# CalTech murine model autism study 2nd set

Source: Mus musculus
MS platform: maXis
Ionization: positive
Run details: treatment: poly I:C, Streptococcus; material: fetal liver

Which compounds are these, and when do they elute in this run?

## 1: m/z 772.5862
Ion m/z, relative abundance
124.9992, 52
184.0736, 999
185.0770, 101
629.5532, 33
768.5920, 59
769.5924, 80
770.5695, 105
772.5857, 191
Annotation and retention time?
Ion formula C43H83NO8P+; adduct and structure open. Class: Glycerophospholipids. Confidence 0.99. It comes off at 12.06 min.

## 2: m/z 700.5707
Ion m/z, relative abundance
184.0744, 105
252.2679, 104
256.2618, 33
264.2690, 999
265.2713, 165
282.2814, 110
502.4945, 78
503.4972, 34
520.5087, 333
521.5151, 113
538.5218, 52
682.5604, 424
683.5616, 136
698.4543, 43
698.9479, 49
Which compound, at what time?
Lipid: HexCer 18:1;O2/16:0 (C40H77NO8, [M+H]+). It comes off at 12.71 min.

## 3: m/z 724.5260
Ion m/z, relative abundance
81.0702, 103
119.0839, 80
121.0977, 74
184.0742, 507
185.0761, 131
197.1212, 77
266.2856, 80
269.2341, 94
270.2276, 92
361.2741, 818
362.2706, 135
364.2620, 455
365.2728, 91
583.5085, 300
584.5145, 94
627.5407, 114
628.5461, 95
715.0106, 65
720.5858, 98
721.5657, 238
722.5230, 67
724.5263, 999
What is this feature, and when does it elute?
Ion formula C41H75NO7P+; adduct and structure open. Class: Glycerophospholipids. Confidence 0.99. It comes off at 11.70 min.

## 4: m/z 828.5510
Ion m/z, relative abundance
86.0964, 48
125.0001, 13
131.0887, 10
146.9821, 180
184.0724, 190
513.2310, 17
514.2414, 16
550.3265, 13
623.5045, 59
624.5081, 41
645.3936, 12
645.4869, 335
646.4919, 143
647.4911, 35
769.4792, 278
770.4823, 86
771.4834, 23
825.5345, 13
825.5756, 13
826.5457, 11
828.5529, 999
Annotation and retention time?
Ion formula C46H80NNaO8P+; adduct and structure open. Class: Glycerophospholipids. Confidence 0.98. It comes off at 11.71 min.

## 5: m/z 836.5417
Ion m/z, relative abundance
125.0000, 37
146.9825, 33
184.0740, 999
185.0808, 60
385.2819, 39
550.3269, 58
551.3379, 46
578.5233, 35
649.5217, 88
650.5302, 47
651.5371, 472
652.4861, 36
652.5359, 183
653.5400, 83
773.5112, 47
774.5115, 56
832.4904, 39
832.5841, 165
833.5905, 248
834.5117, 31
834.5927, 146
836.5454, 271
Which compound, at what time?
Likely formula C46H78NO10P ([M+H]+, ion C46H79NO10P+). Class: Glycerophospholipids. Confidence 0.96. It comes off at 11.66 min.

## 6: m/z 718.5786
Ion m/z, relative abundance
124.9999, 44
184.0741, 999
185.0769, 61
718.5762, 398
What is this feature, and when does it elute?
ether phosphatidylcholine; PC O-32:1; C40H80NO7P; [M+H]+. It comes off at 11.84 min.

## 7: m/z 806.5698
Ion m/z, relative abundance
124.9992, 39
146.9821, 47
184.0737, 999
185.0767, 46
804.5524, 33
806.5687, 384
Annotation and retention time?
Likely formula C46H80NO8P ([M+H]+, ion C46H81NO8P+). Class: Glycerophospholipids. Confidence 0.94. It comes off at 11.56 min.

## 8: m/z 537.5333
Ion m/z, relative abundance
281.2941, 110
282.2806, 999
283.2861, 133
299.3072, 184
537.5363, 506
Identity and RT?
Likely formula C34H68N2O2 ([M+H]+, ion C34H69N2O2+). Class: Fatty Acyls. Confidence 0.98. It comes off at 11.76 min.
Structure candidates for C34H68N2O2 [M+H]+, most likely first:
  0.58 N-[2-(hexadecanoylamino)ethyl]hexadecanamide, CCCCCCCCCCCCCCCC(=O)NCCNC(=O)CCCCCCCCCCCCCCC
  0.42 other

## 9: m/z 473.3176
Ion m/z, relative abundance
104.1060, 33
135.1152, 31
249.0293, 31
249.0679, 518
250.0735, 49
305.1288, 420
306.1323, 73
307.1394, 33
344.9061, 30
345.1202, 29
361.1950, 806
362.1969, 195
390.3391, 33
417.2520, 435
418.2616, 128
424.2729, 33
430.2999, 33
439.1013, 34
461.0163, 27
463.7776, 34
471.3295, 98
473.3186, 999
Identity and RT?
Likely formula C29H45O3P ([M+H]+, ion C29H46O3P+). Class: Benzene and substituted derivatives. Confidence 0.91. It comes off at 11.85 min.
Structure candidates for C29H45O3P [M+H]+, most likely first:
  0.25 CC(C)(C)c1ccc(OP(C)(=O)Oc2ccc(C(C)(C)C)cc2C(C)(C)C)c(C(C)(C)C)c1
  0.14 bis(2,4-ditert-butylphenyl) methyl phosphite, COP(Oc1ccc(C(C)(C)C)cc1C(C)(C)C)Oc1ccc(C(C)(C)C)cc1C(C)(C)C
  0.11 Cc1cc(C(C)(C)C)c(OP(O)Oc2ccc(C(C)(C)C)cc2C(C)(C)C)c(C(C)(C)C)c1
  0.50 other

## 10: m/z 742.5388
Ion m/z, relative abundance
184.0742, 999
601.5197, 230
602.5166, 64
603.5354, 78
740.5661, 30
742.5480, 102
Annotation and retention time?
Ion formula C41H77NO8P+; adduct and structure open. Class: Glycerophospholipids. Confidence 0.99. It comes off at 11.66 min.

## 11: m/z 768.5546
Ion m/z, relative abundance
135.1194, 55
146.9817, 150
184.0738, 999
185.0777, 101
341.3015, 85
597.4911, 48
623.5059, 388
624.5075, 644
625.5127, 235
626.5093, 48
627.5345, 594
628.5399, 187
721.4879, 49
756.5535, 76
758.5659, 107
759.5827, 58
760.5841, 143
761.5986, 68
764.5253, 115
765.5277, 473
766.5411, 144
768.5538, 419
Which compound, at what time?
Ion formula C43H79NO8P+; adduct and structure open. Class: Glycerophospholipids. Confidence 0.99. It comes off at 13.18 min.

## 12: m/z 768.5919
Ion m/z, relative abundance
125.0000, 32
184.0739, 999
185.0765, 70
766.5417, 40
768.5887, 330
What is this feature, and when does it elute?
ether phosphatidylcholine; PC O-36:4; C44H82NO7P; [M+H]+. It comes off at 11.68 min.
